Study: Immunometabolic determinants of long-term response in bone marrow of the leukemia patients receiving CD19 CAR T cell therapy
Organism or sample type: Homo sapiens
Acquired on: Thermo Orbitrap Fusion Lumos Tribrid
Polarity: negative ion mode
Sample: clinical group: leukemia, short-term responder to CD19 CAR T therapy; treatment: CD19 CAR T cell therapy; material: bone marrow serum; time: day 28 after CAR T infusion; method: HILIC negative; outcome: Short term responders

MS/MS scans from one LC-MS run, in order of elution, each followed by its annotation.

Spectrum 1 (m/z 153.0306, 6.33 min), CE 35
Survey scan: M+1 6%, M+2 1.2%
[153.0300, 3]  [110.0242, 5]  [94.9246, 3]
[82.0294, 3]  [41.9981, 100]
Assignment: Main product ions: 110.0242 C5H4NO2-, 41.9981 CNO-. Ion formula C6H5N2O3-; adduct and structure open.

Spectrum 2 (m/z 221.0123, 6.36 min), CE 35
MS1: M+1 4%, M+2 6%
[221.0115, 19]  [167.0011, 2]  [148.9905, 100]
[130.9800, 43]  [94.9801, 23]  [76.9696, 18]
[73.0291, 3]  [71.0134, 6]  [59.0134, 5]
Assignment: Peaks explained: 148.9905 C4H5O4S-, 130.9800 C4H3O3S-, 94.9801 CH3O3S-, 76.9696 CHO2S-. Level 4: C7H10O6S | [M-H]-.

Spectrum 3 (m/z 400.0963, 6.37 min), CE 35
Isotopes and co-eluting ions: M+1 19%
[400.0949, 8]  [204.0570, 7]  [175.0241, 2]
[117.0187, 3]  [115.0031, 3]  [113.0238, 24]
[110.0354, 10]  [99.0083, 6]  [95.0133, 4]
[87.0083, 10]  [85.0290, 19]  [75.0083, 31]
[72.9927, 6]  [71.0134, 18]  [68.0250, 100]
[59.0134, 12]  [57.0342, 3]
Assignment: Fragments: 113.0238 C5H5O3-, 85.0290 C4H5O2-, 75.0083 C2H3O3-. Ion C16H16F2N3O7-, likely [M-H]- of C16H17F2N3O7; structure open. Likely class: Organooxygen compounds.
Structure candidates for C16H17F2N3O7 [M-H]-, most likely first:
  0.22 O=C(O)C1OC(OC(Cn2cncn2)c2ccc(F)cc2F)C(O)C(O)C1O (in silico)
  0.78 none of these

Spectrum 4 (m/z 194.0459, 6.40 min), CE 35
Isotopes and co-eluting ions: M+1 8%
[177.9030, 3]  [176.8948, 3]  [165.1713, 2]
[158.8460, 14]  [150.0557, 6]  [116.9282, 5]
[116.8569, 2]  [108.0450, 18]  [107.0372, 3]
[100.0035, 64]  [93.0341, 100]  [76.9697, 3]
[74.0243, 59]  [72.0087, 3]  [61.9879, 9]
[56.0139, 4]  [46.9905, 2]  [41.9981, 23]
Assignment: Assigned ions: 100.0035 C3H2NO3-, 93.0341 C6H5O-, 74.0243 C2H4NO2-, 41.9981 CNO-. Ion formula C9H8NO4-; adduct and structure open. Likely class: Carboxylic acids and derivatives.

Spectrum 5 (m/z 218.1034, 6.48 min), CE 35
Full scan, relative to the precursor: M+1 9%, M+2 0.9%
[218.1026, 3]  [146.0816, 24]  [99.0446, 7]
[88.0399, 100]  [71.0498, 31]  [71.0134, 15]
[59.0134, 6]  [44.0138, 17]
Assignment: Fragments: 146.0816 C6H12NO3-, 88.0399 C3H6NO2-, 71.0498 C4H7O-. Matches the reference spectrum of pantothenic acid. Formula C9H17NO5, ion [M-H]-, structure O=C(O)CCNC(=O)C(O)C(C)(C)CO. Compound class: Organic oxygen compounds / Organooxygen compounds.

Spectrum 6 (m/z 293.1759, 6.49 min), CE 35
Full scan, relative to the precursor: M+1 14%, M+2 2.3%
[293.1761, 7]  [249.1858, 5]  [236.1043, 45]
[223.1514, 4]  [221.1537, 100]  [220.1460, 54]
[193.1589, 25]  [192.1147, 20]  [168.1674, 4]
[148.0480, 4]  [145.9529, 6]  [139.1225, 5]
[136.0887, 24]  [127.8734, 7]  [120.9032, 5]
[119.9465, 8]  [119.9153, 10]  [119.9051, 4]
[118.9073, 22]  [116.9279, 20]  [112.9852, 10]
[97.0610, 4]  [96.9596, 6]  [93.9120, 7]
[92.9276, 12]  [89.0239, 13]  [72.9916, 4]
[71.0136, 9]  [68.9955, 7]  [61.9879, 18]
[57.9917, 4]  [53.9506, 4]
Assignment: Assigned ions: 221.1537 C14H21O2-, 193.1589 C13H21O-. Ion formula C17H25O4-; adduct and structure open. Likely class: Prenol lipids.

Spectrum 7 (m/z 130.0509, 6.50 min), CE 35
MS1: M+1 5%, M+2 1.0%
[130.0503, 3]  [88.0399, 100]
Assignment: Ion formula C5H8NO3-; adduct and structure open. Likely class: Carboxylic acids and derivatives.

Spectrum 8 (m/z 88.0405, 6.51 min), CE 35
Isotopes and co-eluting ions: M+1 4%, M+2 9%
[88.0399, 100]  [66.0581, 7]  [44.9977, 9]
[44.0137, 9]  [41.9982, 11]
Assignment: Peaks explained: 44.9977 CHO2-, 44.0137 CH2NO-, 41.9982 CNO-. Ion formula C3H6NO2-; adduct and structure open. Possibly formed in the source.

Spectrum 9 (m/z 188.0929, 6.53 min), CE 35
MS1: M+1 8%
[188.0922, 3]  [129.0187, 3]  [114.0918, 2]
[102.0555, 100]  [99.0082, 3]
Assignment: Ion C8H14NO4-, likely [M-H]- of C8H15NO4; structure open. Likely class: Carboxylic acids and derivatives.

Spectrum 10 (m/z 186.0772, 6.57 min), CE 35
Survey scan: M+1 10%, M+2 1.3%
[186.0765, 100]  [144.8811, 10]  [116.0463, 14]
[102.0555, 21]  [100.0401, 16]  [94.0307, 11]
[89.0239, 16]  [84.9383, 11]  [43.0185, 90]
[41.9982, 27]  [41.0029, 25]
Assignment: Main product ions: 102.0555 C4H8NO2-, 43.0185 C2H3O-, 41.9982 CNO-, 41.0029 C2HO-. Ion C8H12NO4-, likely [M-H]- of C8H13NO4; structure open.

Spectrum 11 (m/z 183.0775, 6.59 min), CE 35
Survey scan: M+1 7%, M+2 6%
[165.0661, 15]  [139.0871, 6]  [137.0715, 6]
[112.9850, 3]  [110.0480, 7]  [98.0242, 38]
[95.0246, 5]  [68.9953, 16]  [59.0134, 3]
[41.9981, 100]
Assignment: Main product ions: 165.0661 C8H9N2O2-, 139.0871 C7H11N2O-, 98.0242 C4H4NO2-, 41.9981 CNO-. Ion formula C8H11N2O3-; adduct and structure open.

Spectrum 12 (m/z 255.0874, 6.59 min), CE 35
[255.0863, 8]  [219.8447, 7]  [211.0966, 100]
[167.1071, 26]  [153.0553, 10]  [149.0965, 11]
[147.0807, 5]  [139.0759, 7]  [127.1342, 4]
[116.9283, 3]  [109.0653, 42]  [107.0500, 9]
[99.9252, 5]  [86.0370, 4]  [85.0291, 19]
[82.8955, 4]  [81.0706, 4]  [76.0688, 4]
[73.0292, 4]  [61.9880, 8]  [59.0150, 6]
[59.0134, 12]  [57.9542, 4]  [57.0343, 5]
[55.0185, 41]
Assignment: Assigned ions: 211.0966 C11H15O4-, 167.1071 C10H15O2-, 109.0653 C7H9O-, 55.0185 C3H3O-. Ion C12H15O6-, likely [M-H]- of C12H16O6; structure open.
Structure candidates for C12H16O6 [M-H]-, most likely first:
  0.08 CCC(O)c1oc(CCC(=O)O)c(C(=O)O)c1C
  0.04 Paralactonic acid D, CC1C=C(CCC(=O)O)C(=O)OC1CCC(=O)O
  0.04 Threo-Telfairic acid, CCC(=CC=CC(C(=O)O)C(C)C(=O)O)C(=O)O
  0.84 none of these

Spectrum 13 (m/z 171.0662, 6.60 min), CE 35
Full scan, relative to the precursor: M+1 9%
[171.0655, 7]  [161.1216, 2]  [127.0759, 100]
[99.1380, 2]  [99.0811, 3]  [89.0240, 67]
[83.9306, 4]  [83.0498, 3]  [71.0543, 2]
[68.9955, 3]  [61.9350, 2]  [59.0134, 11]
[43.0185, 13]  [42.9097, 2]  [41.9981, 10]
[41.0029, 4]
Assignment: Assigned ions: 127.0759 C7H11O2-, 89.0240 C3H5O3-. Ion C8H11O4-, likely [M-H]- of C8H12O4; structure open.
Structure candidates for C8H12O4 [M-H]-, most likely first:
  0.08 3-ethyl-3,6-dimethyl-1,4-dioxane-2,5-dione, CCC1(C)OC(=O)C(C)OC1=O
  0.04 3-methyl-6-propyl-1,4-dioxane-2,5-dione, CCCC1OC(=O)C(C)OC1=O
  0.88 none of these

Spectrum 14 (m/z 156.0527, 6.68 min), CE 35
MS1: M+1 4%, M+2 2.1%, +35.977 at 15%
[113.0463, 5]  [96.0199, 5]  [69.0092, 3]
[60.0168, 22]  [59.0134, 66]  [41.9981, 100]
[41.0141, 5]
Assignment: Main product ions: 96.0199 C3H2N3O-, 41.9981 CNO-. Ion C4H6N5O2-, likely [M-H]- of C4H7N5O2; structure open.
Structure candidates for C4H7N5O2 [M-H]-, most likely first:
  0.06 5-guanidinohydantoin, N=C(N)NC1NC(=O)NC1=O
  0.05 2,4-diamino-5-hydroxyimino-1,2-dihydropyrimidin-6-one, NC1=NC(N)NC(=O)C1=NO
  0.89 none of these

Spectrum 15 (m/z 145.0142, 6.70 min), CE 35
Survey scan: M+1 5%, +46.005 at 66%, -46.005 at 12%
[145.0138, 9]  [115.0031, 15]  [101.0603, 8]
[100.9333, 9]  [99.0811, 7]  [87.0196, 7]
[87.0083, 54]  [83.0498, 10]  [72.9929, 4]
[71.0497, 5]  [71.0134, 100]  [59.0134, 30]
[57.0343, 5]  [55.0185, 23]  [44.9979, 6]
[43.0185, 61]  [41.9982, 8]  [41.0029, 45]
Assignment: Assigned ions: 87.0083 C3H3O3-, 71.0134 C3H3O2-, 59.0134 C2H3O2-, 55.0185 C3H3O-, 43.0185 C2H3O-, 41.0029 C2HO-. Ion formula C5H5O5-; adduct and structure open.

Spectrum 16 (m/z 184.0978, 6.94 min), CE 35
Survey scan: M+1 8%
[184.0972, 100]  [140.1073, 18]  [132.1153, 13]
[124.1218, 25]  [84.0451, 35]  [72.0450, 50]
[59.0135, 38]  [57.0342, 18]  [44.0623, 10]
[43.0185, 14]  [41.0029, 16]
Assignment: Fragment formulas: 140.1073 C8H14NO-, 84.0451 C4H6NO-, 72.0450 C3H6NO-, 59.0135 C2H3O2-, 57.0342 C3H5O-, 41.0029 C2HO-. Ion C9H14NO3-, likely [M-H]- of C9H15NO3; structure open.

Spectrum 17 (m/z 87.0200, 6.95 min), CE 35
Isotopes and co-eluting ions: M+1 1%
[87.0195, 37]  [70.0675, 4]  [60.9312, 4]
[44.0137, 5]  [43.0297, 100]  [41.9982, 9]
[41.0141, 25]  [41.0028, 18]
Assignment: Peaks explained: 44.0137 CH2NO-, 41.9982 CNO-. Ion formula C2H3N2O2-; adduct and structure open. Likely class: Carboxylic acids and derivatives.

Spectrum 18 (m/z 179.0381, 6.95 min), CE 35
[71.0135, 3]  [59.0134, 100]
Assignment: Ion C6H11O4S-, likely [M-H]- of C6H12O4S; structure open. Likely class: Organooxygen compounds.
